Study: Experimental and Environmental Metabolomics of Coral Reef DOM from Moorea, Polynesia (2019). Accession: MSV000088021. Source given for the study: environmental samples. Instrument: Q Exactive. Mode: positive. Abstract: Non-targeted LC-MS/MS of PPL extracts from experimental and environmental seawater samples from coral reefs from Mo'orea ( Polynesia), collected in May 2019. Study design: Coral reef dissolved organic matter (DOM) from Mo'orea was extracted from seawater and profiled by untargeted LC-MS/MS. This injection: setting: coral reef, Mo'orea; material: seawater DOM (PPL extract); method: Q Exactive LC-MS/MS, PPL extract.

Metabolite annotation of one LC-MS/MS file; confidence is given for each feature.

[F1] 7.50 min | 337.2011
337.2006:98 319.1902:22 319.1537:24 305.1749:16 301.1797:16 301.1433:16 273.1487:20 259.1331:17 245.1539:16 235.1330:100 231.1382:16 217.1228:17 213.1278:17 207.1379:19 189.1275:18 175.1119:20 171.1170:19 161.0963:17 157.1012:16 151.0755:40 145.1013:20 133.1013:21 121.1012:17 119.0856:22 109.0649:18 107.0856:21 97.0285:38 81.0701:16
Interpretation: Ion formula C19H29O5+; adduct and structure open.
Fragment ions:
337.2006 C19H29O5+ precursor
319.1902 C19H27O4+ (H2O lost)
305.1749 C18H25O4+ (CH4O lost)
301.1797 C19H25O3+ (2 H2O lost)
273.1487 C17H21O3+ (C2H8O2 lost)
259.1331 C16H19O3+ (C3H10O2 lost)
245.1539 C16H21O2+ (C3H8O3 lost)
235.1330 C14H19O3+ (C5H10O2 lost)
231.1382 C15H19O2+ (C4H10O3 lost)
217.1228 C14H17O2+ (C5H12O3 lost)
207.1379 C13H19O2+ (C6H10O3 lost)
189.1275 C13H17O+ (C6H12O4 lost)
175.1119 C12H15O+ (C7H14O4 lost)
171.1170 C13H15+ (C6H14O5 lost)
161.0963 C11H13O+ (C8H16O4 lost)
157.1012 C12H13+ (C7H16O5 lost)
151.0755 C9H11O2+ (C10H18O3 lost)
145.1013 C11H13+ (C8H16O5 lost)
133.1013 C10H13+
121.1012 C9H13+
119.0856 C9H11+
109.0649 C7H9O+
107.0856 C8H11+
97.0285 C5H5O2+
81.0701 C6H9+

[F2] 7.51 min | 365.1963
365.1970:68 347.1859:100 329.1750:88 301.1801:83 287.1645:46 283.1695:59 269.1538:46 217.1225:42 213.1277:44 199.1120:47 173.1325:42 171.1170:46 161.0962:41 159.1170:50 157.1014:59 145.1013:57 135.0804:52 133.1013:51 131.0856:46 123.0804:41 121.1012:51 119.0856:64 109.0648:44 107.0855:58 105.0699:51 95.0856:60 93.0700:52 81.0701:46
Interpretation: Ion C20H29O6+, likely [M+H]+ of C20H28O6; structure open.
Fragment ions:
365.1970 C20H29O6+ precursor
347.1859 C20H27O5+ (H2O lost)
329.1750 C20H25O4+ (2 H2O lost)
301.1801 C19H25O3+ (CH2O2 + H2O lost)
287.1645 C18H23O3+ (C2H6O3 lost)
283.1695 C19H23O2+ (CH6O4 lost)
269.1538 C18H21O2+ (C2H8O4 lost)
217.1225 C14H17O2+ (C6H12O4 lost)
213.1277 C15H17O+ (C5H12O5 lost)
199.1120 C14H15O+ (C6H14O5 lost)
173.1325 C13H17+ (C7H12O6 lost)
171.1170 C13H15+ (C7H14O6 lost)
161.0962 C11H13O+
159.1170 C12H15+
157.1014 C12H13+
145.1013 C11H13+
135.0804 C9H11O+
133.1013 C10H13+
131.0856 C10H11+
123.0804 C8H11O+
121.1012 C9H13+
119.0856 C9H11+
109.0648 C7H9O+
107.0855 C8H11+
105.0699 C8H9+
95.0856 C7H11+
93.0700 C7H9+
81.0701 C6H9+

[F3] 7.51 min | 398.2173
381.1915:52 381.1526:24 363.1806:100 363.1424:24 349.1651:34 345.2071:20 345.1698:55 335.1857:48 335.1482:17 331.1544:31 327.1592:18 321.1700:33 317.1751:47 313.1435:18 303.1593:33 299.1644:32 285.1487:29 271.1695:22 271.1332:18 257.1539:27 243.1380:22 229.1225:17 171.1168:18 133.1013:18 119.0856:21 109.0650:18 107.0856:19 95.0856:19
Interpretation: Ion C20H32NO7+, likely [M+NH4]+ of C20H28O7; structure open.
Fragment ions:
381.1915 C20H29O7+ (NH3 lost)
363.1806 C20H27O6+ (H2O + NH3 lost)
349.1651 C19H25O6+ (CH7NO lost)
345.1698 C20H25O5+ (2 H2O + NH3 lost)
335.1857 C19H27O5+ (CH5NO2 lost)
335.1482 C18H23O6+ (C2H9NO lost)
331.1544 C19H23O5+ (CH9NO2 lost)
327.1592 C20H23O4+ (H9NO3 lost)
321.1700 C18H25O5+ (C2H7NO2 lost)
317.1751 C19H25O4+ (CH7NO3 lost)
313.1435 C19H21O4+ (CH11NO3 lost)
303.1593 C18H23O4+ (C2H9NO3 lost)
299.1644 C19H23O3+ (CH9NO4 lost)
285.1487 C18H21O3+ (C2H11NO4 lost)
271.1695 C18H23O2+ (C2H9NO5 lost)
271.1332 C17H19O3+ (C3H13NO4 lost)
257.1539 C17H21O2+ (C3H11NO5 lost)
171.1168 C13H15+
133.1013 C10H13+
119.0856 C9H11+
109.0650 C7H9O+
107.0856 C8H11+
95.0856 C7H11+

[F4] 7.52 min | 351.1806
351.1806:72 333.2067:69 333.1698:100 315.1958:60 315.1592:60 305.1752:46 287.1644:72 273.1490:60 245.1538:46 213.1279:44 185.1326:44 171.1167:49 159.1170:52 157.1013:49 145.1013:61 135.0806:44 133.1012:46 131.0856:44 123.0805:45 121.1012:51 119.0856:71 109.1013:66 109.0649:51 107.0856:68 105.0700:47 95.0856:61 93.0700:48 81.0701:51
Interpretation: Ion formula C19H27O6+; adduct and structure open.
Fragment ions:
351.1806 C19H27O6+ precursor
333.1698 C19H25O5+ (H2O lost)
315.1592 C19H23O4+ (2 H2O lost)
305.1752 C18H25O4+ (CH2O2 lost)
287.1644 C18H23O3+ (CH2O2 + H2O lost)
273.1490 C17H21O3+ (C2H6O3 lost)
245.1538 C16H21O2+ (C3H6O4 lost)
213.1279 C15H17O+ (C4H10O5 lost)
185.1326 C14H17+ (C5H10O6 lost)
171.1167 C13H15+ (C6H12O6 lost)
159.1170 C12H15+ (C7H12O6 lost)
157.1013 C12H13+ (C7H14O6 lost)
145.1013 C11H13+
135.0806 C9H11O+
133.1012 C10H13+
131.0856 C10H11+
123.0805 C8H11O+
121.1012 C9H13+
119.0856 C9H11+
109.1013 C8H13+
109.0649 C7H9O+
107.0856 C8H11+
105.0700 C8H9+
95.0856 C7H11+
93.0700 C7H9+
81.0701 C6H9+

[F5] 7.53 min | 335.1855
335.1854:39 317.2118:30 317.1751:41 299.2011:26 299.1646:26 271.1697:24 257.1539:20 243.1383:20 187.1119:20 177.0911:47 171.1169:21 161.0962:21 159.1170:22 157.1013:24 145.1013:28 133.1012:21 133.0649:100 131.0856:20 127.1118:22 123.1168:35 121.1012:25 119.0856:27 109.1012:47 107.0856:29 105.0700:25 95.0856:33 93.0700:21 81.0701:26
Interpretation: Ion formula C19H27O5+; adduct and structure open.
Fragment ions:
335.1854 C19H27O5+ precursor
317.1751 C19H25O4+ (H2O lost)
299.1646 C19H23O3+ (2 H2O lost)
271.1697 C18H23O2+ (CH2O2 + H2O lost)
257.1539 C17H21O2+ (C2H6O3 lost)
243.1383 C16H19O2+ (C3H8O3 lost)
187.1119 C13H15O+ (C6H12O4 lost)
177.0911 C11H13O2+ (C8H14O3 lost)
171.1169 C13H15+ (C6H12O5 lost)
161.0962 C11H13O+ (C8H14O4 lost)
159.1170 C12H15+ (C7H12O5 lost)
157.1013 C12H13+ (C7H14O5 lost)
145.1013 C11H13+ (C8H14O5 lost)
133.1012 C10H13+
133.0649 C9H9O+
131.0856 C10H11+
127.1118 C8H15O+
123.1168 C9H15+
121.1012 C9H13+
119.0856 C9H11+
109.1012 C8H13+
107.0856 C8H11+
105.0700 C8H9+
95.0856 C7H11+
93.0700 C7H9+
81.0701 C6H9+

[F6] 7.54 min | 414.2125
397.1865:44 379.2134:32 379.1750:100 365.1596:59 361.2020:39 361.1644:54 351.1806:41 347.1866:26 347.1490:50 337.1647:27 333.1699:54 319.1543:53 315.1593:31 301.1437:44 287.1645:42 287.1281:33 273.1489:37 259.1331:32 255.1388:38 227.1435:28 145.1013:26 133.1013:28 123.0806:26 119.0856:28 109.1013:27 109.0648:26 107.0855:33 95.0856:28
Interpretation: Ion C20H32NO8+, likely [M+NH4]+ of C20H28O8; structure open.
Fragment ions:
397.1865 C20H29O8+ (NH3 lost)
379.1750 C20H27O7+ (H2O + NH3 lost)
365.1596 C19H25O7+ (CH7NO lost)
361.1644 C20H25O6+ (2 H2O + NH3 lost)
351.1806 C19H27O6+ (CH5NO2 lost)
347.1490 C19H23O6+ (CH9NO2 lost)
337.1647 C18H25O6+ (C2H7NO2 lost)
333.1699 C19H25O5+ (CH7NO3 lost)
319.1543 C18H23O5+ (C2H9NO3 lost)
315.1593 C19H23O4+ (CH9NO4 lost)
301.1437 C18H21O4+ (C2H11NO4 lost)
287.1645 C18H23O3+ (C2H9NO5 lost)
287.1281 C17H19O4+ (C3H13NO4 lost)
273.1489 C17H21O3+ (C3H11NO5 lost)
255.1388 C17H19O2+ (C3H13NO6 lost)
227.1435 C16H19O+ (C4H13NO7 lost)
145.1013 C11H13+
133.1013 C10H13+
123.0806 C8H11O+
119.0856 C9H11+
109.1013 C8H13+
109.0648 C7H9O+
107.0855 C8H11+
95.0856 C7H11+

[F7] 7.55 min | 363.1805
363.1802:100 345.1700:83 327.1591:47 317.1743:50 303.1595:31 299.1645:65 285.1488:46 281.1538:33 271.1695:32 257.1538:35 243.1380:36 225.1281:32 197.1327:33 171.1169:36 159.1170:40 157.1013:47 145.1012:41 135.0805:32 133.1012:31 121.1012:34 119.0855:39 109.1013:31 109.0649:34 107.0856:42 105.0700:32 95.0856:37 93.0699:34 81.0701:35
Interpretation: Ion formula C20H27O6+; adduct and structure open.
Fragment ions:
363.1802 C20H27O6+ precursor
345.1700 C20H25O5+ (H2O lost)
327.1591 C20H23O4+ (2 H2O lost)
317.1743 C19H25O4+ (CH2O2 lost)
303.1595 C18H23O4+ (C2H4O2 lost)
299.1645 C19H23O3+ (CH2O2 + H2O lost)
285.1488 C18H21O3+ (C2H6O3 lost)
281.1538 C19H21O2+ (CH6O4 lost)
271.1695 C18H23O2+ (C2H4O4 lost)
257.1538 C17H21O2+ (C3H6O4 lost)
243.1380 C16H19O2+ (C4H8O4 lost)
225.1281 C16H17O+ (C4H10O5 lost)
197.1327 C15H17+ (C5H10O6 lost)
171.1169 C13H15+ (C7H12O6 lost)
159.1170 C12H15+
157.1013 C12H13+
145.1012 C11H13+
135.0805 C9H11O+
133.1012 C10H13+
121.1012 C9H13+
119.0855 C9H11+
109.1013 C8H13+
109.0649 C7H9O+
107.0856 C8H11+
105.0700 C8H9+
95.0856 C7H11+
93.0699 C7H9+
81.0701 C6H9+

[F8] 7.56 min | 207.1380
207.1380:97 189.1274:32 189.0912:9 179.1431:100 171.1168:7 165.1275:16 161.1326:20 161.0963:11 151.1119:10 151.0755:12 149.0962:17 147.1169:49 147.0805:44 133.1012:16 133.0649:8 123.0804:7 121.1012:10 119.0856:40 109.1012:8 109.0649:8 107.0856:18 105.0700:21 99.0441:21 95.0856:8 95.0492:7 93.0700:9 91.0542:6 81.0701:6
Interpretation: Ion formula C13H19O2+; adduct and structure open.
Fragment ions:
207.1380 C13H19O2+ precursor
189.1274 C13H17O+ (H2O lost)
179.1431 C12H19O+ (CO lost)
171.1168 C13H15+ (2 H2O lost)
165.1275 C11H17O+ (C2H2O lost)
161.1326 C12H17+ (CH2O2 lost)
161.0963 C11H13O+ (C2H6O lost)
151.1119 C10H15O+ (C3H4O lost)
151.0755 C9H11O2+ (C4H8 lost)
149.0962 C10H13O+ (C3H6O lost)
147.1169 C11H15+ (C2H4O2 lost)
147.0805 C10H11O+ (C3H8O lost)
133.1012 C10H13+ (C3H6O2 lost)
133.0649 C9H9O+ (C4H10O lost)
123.0804 C8H11O+ (C5H8O lost)
121.1012 C9H13+ (C4H6O2 lost)
119.0856 C9H11+ (C4H8O2 lost)
109.1012 C8H13+ (C5H6O2 lost)
109.0649 C7H9O+ (C6H10O lost)
107.0856 C8H11+ (C5H8O2 lost)
105.0700 C8H9+ (C5H10O2 lost)
99.0441 C5H7O2+ (C8H12 lost)
95.0856 C7H11+ (C6H8O2 lost)
95.0492 C6H7O+ (C7H12O lost)
93.0700 C7H9+ (C6H10O2 lost)
91.0542 C7H7+ (C6H12O2 lost)
81.0701 C6H9+ (C7H10O2 lost)

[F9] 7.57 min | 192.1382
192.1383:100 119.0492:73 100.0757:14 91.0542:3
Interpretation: C12H17NO, seen as [M+H]+; assigned to DEET, CCN(CC)C(=O)c1cccc(C)c1. Likely class: Benzene and substituted derivatives.
Fragment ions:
192.1383 C12H18NO+ precursor
119.0492 C8H7O+ (C4H11N lost)
100.0757 C5H10NO+ (C7H8 lost)
Structure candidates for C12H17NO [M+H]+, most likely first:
DEET, CCN(CC)C(=O)c1cccc(C)c1 0.94
something else 0.06

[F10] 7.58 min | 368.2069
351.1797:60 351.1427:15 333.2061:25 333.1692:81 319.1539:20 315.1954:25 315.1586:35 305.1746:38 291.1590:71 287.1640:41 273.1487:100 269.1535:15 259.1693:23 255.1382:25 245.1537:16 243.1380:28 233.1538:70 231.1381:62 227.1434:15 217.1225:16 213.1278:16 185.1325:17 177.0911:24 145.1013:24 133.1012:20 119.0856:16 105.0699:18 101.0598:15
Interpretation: Ion C19H30NO6+, likely [M+NH4]+ of C19H26O6; structure open.
Fragment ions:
351.1797 C19H27O6+ (NH3 lost)
333.1692 C19H25O5+ (H2O + NH3 lost)
319.1539 C18H23O5+ (CH7NO lost)
315.1586 C19H23O4+ (2 H2O + NH3 lost)
305.1746 C18H25O4+ (CH5NO2 lost)
291.1590 C17H23O4+ (C2H7NO2 lost)
287.1640 C18H23O3+ (CH7NO3 lost)
273.1487 C17H21O3+ (C2H9NO3 lost)
269.1535 C18H21O2+ (CH9NO4 lost)
259.1693 C17H23O2+ (C2H7NO4 lost)
255.1382 C17H19O2+ (C2H11NO4 lost)
245.1537 C16H21O2+ (C3H9NO4 lost)
243.1380 C16H19O2+ (C3H11NO4 lost)
233.1538 C15H21O2+ (C4H9NO4 lost)
231.1381 C15H19O2+ (C4H11NO4 lost)
227.1434 C16H19O+ (C3H11NO5 lost)
217.1225 C14H17O2+ (C5H13NO4 lost)
185.1325 C14H17+ (C5H13NO6 lost)
177.0911 C11H13O2+ (C8H17NO4 lost)
145.1013 C11H13+
133.1012 C10H13+
119.0856 C9H11+
105.0699 C8H9+
101.0598 C5H9O2+

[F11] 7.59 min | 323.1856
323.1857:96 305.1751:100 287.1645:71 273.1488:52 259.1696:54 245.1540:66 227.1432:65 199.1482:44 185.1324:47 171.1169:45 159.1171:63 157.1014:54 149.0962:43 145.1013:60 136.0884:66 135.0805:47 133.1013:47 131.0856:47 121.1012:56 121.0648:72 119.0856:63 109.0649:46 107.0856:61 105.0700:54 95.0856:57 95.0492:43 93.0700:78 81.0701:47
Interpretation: Ion C18H27O5+, likely [M+H]+ of C18H26O5; structure open.
Fragment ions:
323.1857 C18H27O5+ precursor
305.1751 C18H25O4+ (H2O lost)
287.1645 C18H23O3+ (2 H2O lost)
273.1488 C17H21O3+ (CH6O2 lost)
259.1696 C17H23O2+ (CH2O2 + H2O lost)
245.1540 C16H21O2+ (C2H6O3 lost)
227.1432 C16H19O+ (C2H8O4 lost)
199.1482 C15H19+ (C3H8O5 lost)
185.1324 C14H17+ (C4H10O5 lost)
171.1169 C13H15+ (C5H12O5 lost)
159.1171 C12H15+ (C6H12O5 lost)
157.1014 C12H13+ (C6H14O5 lost)
149.0962 C10H13O+ (C8H14O4 lost)
145.1013 C11H13+ (C7H14O5 lost)
136.0884 C9H12O+•
135.0805 C9H11O+ (C9H16O4 lost)
133.1013 C10H13+ (C8H14O5 lost)
131.0856 C10H11+ (C8H16O5 lost)
121.1012 C9H13+
121.0648 C8H9O+
119.0856 C9H11+
109.0649 C7H9O+
107.0856 C8H11+
105.0700 C8H9+
95.0856 C7H11+
95.0492 C6H7O+
93.0700 C7H9+
81.0701 C6H9+

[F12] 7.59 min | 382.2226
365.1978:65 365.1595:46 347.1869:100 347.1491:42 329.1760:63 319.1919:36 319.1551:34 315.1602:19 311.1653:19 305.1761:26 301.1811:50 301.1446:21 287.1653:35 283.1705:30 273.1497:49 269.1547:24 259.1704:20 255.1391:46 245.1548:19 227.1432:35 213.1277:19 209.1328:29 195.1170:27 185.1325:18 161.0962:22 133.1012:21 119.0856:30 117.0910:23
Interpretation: Ion C20H32NO6+, likely [M+NH4]+ of C20H28O6; structure open.
Fragment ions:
347.1869 C20H27O5+ (H2O + NH3 lost)
329.1760 C20H25O4+ (2 H2O + NH3 lost)
319.1919 C19H27O4+ (CH5NO2 lost)
319.1551 C18H23O5+ (C2H9NO lost)
315.1602 C19H23O4+ (CH9NO2 lost)
311.1653 C20H23O3+ (H9NO3 lost)
305.1761 C18H25O4+ (C2H7NO2 lost)
301.1811 C19H25O3+ (CH7NO3 lost)
301.1446 C18H21O4+ (C2H11NO2 lost)
287.1653 C18H23O3+ (C2H9NO3 lost)
283.1705 C19H23O2+ (CH9NO4 lost)
273.1497 C17H21O3+ (C3H11NO3 lost)
269.1547 C18H21O2+ (C2H11NO4 lost)
259.1704 C17H23O2+ (C3H9NO4 lost)
255.1391 C17H19O2+ (C3H13NO4 lost)
245.1548 C16H21O2+ (C4H11NO4 lost)
209.1328 C16H17+ (C4H15NO6 lost)
195.1170 C15H15+ (C5H17NO6 lost)
185.1325 C14H17+ (C6H15NO6 lost)
161.0962 C11H13O+
133.1012 C10H13+
119.0856 C9H11+
117.0910 C6H13O2+

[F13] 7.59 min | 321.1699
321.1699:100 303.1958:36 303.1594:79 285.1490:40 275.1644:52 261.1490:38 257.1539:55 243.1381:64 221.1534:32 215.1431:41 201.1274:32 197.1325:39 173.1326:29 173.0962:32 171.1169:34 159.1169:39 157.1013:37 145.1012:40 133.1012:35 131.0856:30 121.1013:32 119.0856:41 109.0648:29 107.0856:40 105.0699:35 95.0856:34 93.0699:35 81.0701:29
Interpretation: Ion formula C18H25O5+; adduct and structure open.
Fragment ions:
321.1699 C18H25O5+ precursor
303.1594 C18H23O4+ (H2O lost)
285.1490 C18H21O3+ (2 H2O lost)
275.1644 C17H23O3+ (CH2O2 lost)
261.1490 C16H21O3+ (C2H4O2 lost)
257.1539 C17H21O2+ (CH2O2 + H2O lost)
243.1381 C16H19O2+ (C2H6O3 lost)
221.1534 C14H21O2+ (C4H4O3 lost)
215.1431 C15H19O+ (C3H6O4 lost)
201.1274 C14H17O+ (C4H8O4 lost)
197.1325 C15H17+ (C3H8O5 lost)
173.1326 C13H17+ (C5H8O5 lost)
173.0962 C12H13O+ (C6H12O4 lost)
171.1169 C13H15+ (C5H10O5 lost)
159.1169 C12H15+ (C6H10O5 lost)
157.1013 C12H13+ (C6H12O5 lost)
145.1012 C11H13+ (C7H12O5 lost)
133.1012 C10H13+ (C8H12O5 lost)
131.0856 C10H11+ (C8H14O5 lost)
121.1013 C9H13+
119.0856 C9H11+
109.0648 C7H9O+
107.0856 C8H11+
105.0699 C8H9+
95.0856 C7H11+
93.0699 C7H9+
81.0701 C6H9+

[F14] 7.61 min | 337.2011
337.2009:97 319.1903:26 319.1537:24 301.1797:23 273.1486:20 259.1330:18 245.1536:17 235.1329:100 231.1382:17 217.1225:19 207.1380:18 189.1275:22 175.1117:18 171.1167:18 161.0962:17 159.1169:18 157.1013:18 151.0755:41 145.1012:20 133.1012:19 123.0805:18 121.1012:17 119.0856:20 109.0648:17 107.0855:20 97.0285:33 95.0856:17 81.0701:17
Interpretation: Ion formula C19H29O5+; adduct and structure open.
Fragment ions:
337.2009 C19H29O5+ precursor
319.1903 C19H27O4+ (H2O lost)
301.1797 C19H25O3+ (2 H2O lost)
273.1486 C17H21O3+ (C2H8O2 lost)
259.1330 C16H19O3+ (C3H10O2 lost)
245.1536 C16H21O2+ (C3H8O3 lost)
235.1329 C14H19O3+ (C5H10O2 lost)
231.1382 C15H19O2+ (C4H10O3 lost)
217.1225 C14H17O2+ (C5H12O3 lost)
207.1380 C13H19O2+ (C6H10O3 lost)
189.1275 C13H17O+ (C6H12O4 lost)
175.1117 C12H15O+ (C7H14O4 lost)
171.1167 C13H15+ (C6H14O5 lost)
161.0962 C11H13O+ (C8H16O4 lost)
159.1169 C12H15+ (C7H14O5 lost)
157.1013 C12H13+ (C7H16O5 lost)
151.0755 C9H11O2+ (C10H18O3 lost)
145.1012 C11H13+ (C8H16O5 lost)
133.1012 C10H13+
123.0805 C8H11O+
121.1012 C9H13+
119.0856 C9H11+
109.0648 C7H9O+
107.0855 C8H11+
97.0285 C5H5O2+
95.0856 C7H11+
81.0701 C6H9+

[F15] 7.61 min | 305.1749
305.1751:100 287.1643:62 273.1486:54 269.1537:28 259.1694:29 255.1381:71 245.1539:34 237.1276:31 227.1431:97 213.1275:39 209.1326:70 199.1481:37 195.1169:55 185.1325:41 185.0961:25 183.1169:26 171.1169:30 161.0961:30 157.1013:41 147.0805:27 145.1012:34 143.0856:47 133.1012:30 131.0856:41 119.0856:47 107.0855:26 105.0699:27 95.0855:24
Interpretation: Ion formula C18H25O4+; adduct and structure open.
Fragment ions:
305.1751 C18H25O4+ precursor
287.1643 C18H23O3+ (H2O lost)
273.1486 C17H21O3+ (CH4O lost)
269.1537 C18H21O2+ (2 H2O lost)
259.1694 C17H23O2+ (CH2O2 lost)
255.1381 C17H19O2+ (CH6O2 lost)
245.1539 C16H21O2+ (C2H4O2 lost)
237.1276 C17H17O+ (CH8O3 lost)
227.1431 C16H19O+ (C2H6O3 lost)
213.1275 C15H17O+ (C3H8O3 lost)
209.1326 C16H17+ (C2H8O4 lost)
199.1481 C15H19+ (C3H6O4 lost)
195.1169 C15H15+ (C3H10O4 lost)
185.1325 C14H17+ (C4H8O4 lost)
185.0961 C13H13O+ (C5H12O3 lost)
183.1169 C14H15+ (C4H10O4 lost)
171.1169 C13H15+ (C5H10O4 lost)
161.0961 C11H13O+ (C7H12O3 lost)
157.1013 C12H13+ (C6H12O4 lost)
147.0805 C10H11O+ (C8H14O3 lost)
145.1012 C11H13+ (C7H12O4 lost)
143.0856 C11H11+ (C7H14O4 lost)
133.1012 C10H13+ (C8H12O4 lost)
131.0856 C10H11+ (C8H14O4 lost)
119.0856 C9H11+ (C9H14O4 lost)
107.0855 C8H11+ (C10H14O4 lost)
105.0699 C8H9+
95.0855 C7H11+

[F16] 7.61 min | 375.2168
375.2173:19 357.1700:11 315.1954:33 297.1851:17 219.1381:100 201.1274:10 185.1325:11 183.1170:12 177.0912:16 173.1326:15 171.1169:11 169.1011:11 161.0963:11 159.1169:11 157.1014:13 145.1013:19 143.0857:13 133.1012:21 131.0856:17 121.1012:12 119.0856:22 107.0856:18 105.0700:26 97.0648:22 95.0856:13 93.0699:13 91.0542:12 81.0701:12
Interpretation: Ion formula C22H31O5+; adduct and structure open.
Fragment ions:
375.2173 C22H31O5+ precursor
315.1954 C20H27O3+ (C2H4O2 lost)
297.1851 C20H25O2+ (C2H6O3 lost)
219.1381 C14H19O2+ (C8H12O3 lost)
201.1274 C14H17O+ (C8H14O4 lost)
185.1325 C14H17+ (C8H14O5 lost)
183.1170 C14H15+ (C8H16O5 lost)
177.0912 C11H13O2+ (C11H18O3 lost)
173.1326 C13H17+
171.1169 C13H15+
169.1011 C13H13+
161.0963 C11H13O+
159.1169 C12H15+
157.1014 C12H13+
145.1013 C11H13+
143.0857 C11H11+
133.1012 C10H13+
131.0856 C10H11+
121.1012 C9H13+
119.0856 C9H11+
107.0856 C8H11+
105.0700 C8H9+
97.0648 C6H9O+
95.0856 C7H11+
93.0699 C7H9+
91.0542 C7H7+
81.0701 C6H9+

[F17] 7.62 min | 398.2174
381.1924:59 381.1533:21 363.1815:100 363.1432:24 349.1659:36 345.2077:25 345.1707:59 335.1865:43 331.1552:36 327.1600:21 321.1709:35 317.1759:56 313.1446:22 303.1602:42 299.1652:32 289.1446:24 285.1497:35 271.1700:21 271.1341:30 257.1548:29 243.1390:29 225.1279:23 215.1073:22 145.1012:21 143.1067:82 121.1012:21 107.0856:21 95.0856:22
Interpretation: Ion C20H32NO7+, likely [M+NH4]+ of C20H28O7; structure open.
Fragment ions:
381.1924 C20H29O7+ (NH3 lost)
363.1815 C20H27O6+ (H2O + NH3 lost)
349.1659 C19H25O6+ (CH7NO lost)
345.1707 C20H25O5+ (2 H2O + NH3 lost)
335.1865 C19H27O5+ (CH5NO2 lost)
331.1552 C19H23O5+ (CH9NO2 lost)
327.1600 C20H23O4+ (H9NO3 lost)
321.1709 C18H25O5+ (C2H7NO2 lost)
317.1759 C19H25O4+ (CH7NO3 lost)
313.1446 C19H21O4+ (CH11NO3 lost)
303.1602 C18H23O4+ (C2H9NO3 lost)
299.1652 C19H23O3+ (CH9NO4 lost)
289.1446 C17H21O4+ (C3H11NO3 lost)
285.1497 C18H21O3+ (C2H11NO4 lost)
271.1700 C18H23O2+ (C2H9NO5 lost)
271.1341 C17H19O3+ (C3H13NO4 lost)
257.1548 C17H21O2+ (C3H11NO5 lost)
215.1073 C14H15O2+ (C6H17NO5 lost)
145.1012 C11H13+
143.1067 C8H15O2+
121.1012 C9H13+
107.0856 C8H11+
95.0856 C7H11+

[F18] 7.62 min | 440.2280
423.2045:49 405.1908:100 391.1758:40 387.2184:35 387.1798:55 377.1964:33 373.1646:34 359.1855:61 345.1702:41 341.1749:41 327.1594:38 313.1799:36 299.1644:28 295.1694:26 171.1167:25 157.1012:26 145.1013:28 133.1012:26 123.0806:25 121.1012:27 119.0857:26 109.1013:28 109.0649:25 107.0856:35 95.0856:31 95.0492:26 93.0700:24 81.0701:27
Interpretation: Ion C22H34NO8+, likely [M+NH4]+ of C22H30O8; structure open.
Fragment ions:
405.1908 C22H29O7+ (H2O + NH3 lost)
391.1758 C21H27O7+ (CH7NO lost)
387.1798 C22H27O6+ (2 H2O + NH3 lost)
377.1964 C21H29O6+ (CH5NO2 lost)
373.1646 C21H25O6+ (CH9NO2 lost)
359.1855 C21H27O5+ (CH7NO3 lost)
345.1702 C20H25O5+ (C2H9NO3 lost)
341.1749 C21H25O4+ (CH9NO4 lost)
327.1594 C20H23O4+ (C2H11NO4 lost)
313.1799 C20H25O3+ (C2H9NO5 lost)
299.1644 C19H23O3+ (C3H11NO5 lost)
295.1694 C20H23O2+ (C2H11NO6 lost)
171.1167 C13H15+
157.1012 C12H13+
145.1013 C11H13+
133.1012 C10H13+
123.0806 C8H11O+
121.1012 C9H13+
119.0857 C9H11+
109.1013 C8H13+
109.0649 C7H9O+
107.0856 C8H11+
95.0856 C7H11+
95.0492 C6H7O+
93.0700 C7H9+
81.0701 C6H9+

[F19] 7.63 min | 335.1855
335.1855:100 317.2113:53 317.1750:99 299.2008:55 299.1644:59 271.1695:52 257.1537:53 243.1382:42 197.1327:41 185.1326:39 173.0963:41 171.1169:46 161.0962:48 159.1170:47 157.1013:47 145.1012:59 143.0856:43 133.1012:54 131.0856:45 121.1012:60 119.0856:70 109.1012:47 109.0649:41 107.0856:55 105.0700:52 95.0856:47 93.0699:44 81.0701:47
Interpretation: Ion formula C19H27O5+; adduct and structure open.
Fragment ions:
335.1855 C19H27O5+ precursor
317.1750 C19H25O4+ (H2O lost)
299.1644 C19H23O3+ (2 H2O lost)
271.1695 C18H23O2+ (CH2O2 + H2O lost)
257.1537 C17H21O2+ (C2H6O3 lost)
243.1382 C16H19O2+ (C3H8O3 lost)
197.1327 C15H17+ (C4H10O5 lost)
185.1326 C14H17+ (C5H10O5 lost)
173.0963 C12H13O+ (C7H14O4 lost)
171.1169 C13H15+ (C6H12O5 lost)
161.0962 C11H13O+ (C8H14O4 lost)
159.1170 C12H15+ (C7H12O5 lost)
157.1013 C12H13+ (C7H14O5 lost)
145.1012 C11H13+ (C8H14O5 lost)
143.0856 C11H11+ (C8H16O5 lost)
133.1012 C10H13+
131.0856 C10H11+
121.1012 C9H13+
119.0856 C9H11+
109.1012 C8H13+
109.0649 C7H9O+
107.0856 C8H11+
105.0700 C8H9+
95.0856 C7H11+
93.0699 C7H9+
81.0701 C6H9+

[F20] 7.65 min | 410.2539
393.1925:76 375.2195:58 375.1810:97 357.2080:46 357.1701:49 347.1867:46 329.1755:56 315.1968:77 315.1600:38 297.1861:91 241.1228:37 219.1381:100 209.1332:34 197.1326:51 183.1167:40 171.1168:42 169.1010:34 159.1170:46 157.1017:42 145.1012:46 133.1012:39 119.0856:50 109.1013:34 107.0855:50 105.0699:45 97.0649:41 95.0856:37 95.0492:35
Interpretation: Ion C22H36NO6+, likely [M+NH4]+ of C22H32O6; structure open.
Fragment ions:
347.1867 C20H27O5+ (C2H9NO lost)
329.1755 C20H25O4+ (C2H11NO2 lost)
315.1968 C20H27O3+ (C2H9NO3 lost)
315.1600 C19H23O4+ (C3H13NO2 lost)
297.1861 C20H25O2+ (C2H11NO4 lost)
219.1381 C14H19O2+ (C8H17NO4 lost)
209.1332 C16H17+
197.1326 C15H17+
183.1167 C14H15+
171.1168 C13H15+
169.1010 C13H13+
159.1170 C12H15+
157.1017 C12H13+
145.1012 C11H13+
133.1012 C10H13+
119.0856 C9H11+
109.1013 C8H13+
107.0855 C8H11+
105.0699 C8H9+
97.0649 C6H9O+
95.0856 C7H11+
95.0492 C6H7O+

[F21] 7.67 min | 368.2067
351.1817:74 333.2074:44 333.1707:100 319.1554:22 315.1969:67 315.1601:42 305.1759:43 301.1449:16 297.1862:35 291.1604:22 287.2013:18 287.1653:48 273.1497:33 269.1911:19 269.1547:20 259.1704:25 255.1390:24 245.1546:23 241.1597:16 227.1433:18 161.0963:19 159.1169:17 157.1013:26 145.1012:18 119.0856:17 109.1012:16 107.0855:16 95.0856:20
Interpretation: Ion C19H30NO6+, likely [M+NH4]+ of C19H26O6; structure open.
Fragment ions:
351.1817 C19H27O6+ (NH3 lost)
333.1707 C19H25O5+ (H2O + NH3 lost)
319.1554 C18H23O5+ (CH7NO lost)
315.1601 C19H23O4+ (2 H2O + NH3 lost)
305.1759 C18H25O4+ (CH5NO2 lost)
301.1449 C18H21O4+ (CH9NO2 lost)
291.1604 C17H23O4+ (C2H7NO2 lost)
287.1653 C18H23O3+ (CH7NO3 lost)
273.1497 C17H21O3+ (C2H9NO3 lost)
269.1547 C18H21O2+ (CH9NO4 lost)
259.1704 C17H23O2+ (C2H7NO4 lost)
255.1390 C17H19O2+ (C2H11NO4 lost)
245.1546 C16H21O2+ (C3H9NO4 lost)
241.1597 C17H21O+ (C2H9NO5 lost)
227.1433 C16H19O+ (C3H11NO5 lost)
161.0963 C11H13O+
159.1169 C12H15+
157.1013 C12H13+
145.1012 C11H13+
119.0856 C9H11+
109.1012 C8H13+
107.0855 C8H11+
95.0856 C7H11+

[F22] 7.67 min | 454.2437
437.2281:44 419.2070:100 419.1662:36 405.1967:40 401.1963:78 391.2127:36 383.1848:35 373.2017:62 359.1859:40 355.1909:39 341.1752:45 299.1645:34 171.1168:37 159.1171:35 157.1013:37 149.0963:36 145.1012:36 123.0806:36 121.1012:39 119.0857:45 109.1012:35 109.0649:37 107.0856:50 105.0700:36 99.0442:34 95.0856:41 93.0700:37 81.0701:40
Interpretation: Ion C23H36NO8+, likely [M+NH4]+ of C23H32O8; structure open.
Fragment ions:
419.2070 C23H31O7+ (H2O + NH3 lost)
401.1963 C23H29O6+ (2 H2O + NH3 lost)
391.2127 C22H31O6+ (CH5NO2 lost)
383.1848 C23H27O5+ (H9NO3 lost)
373.2017 C22H29O5+ (CH7NO3 lost)
359.1859 C21H27O5+ (C2H9NO3 lost)
355.1909 C22H27O4+ (CH9NO4 lost)
341.1752 C21H25O4+ (C2H11NO4 lost)
171.1168 C13H15+
159.1171 C12H15+
157.1013 C12H13+
149.0963 C10H13O+
145.1012 C11H13+
123.0806 C8H11O+
121.1012 C9H13+
119.0857 C9H11+
109.1012 C8H13+
109.0649 C7H9O+
107.0856 C8H11+
105.0700 C8H9+
99.0442 C5H7O2+
95.0856 C7H11+
93.0700 C7H9+
81.0701 C6H9+
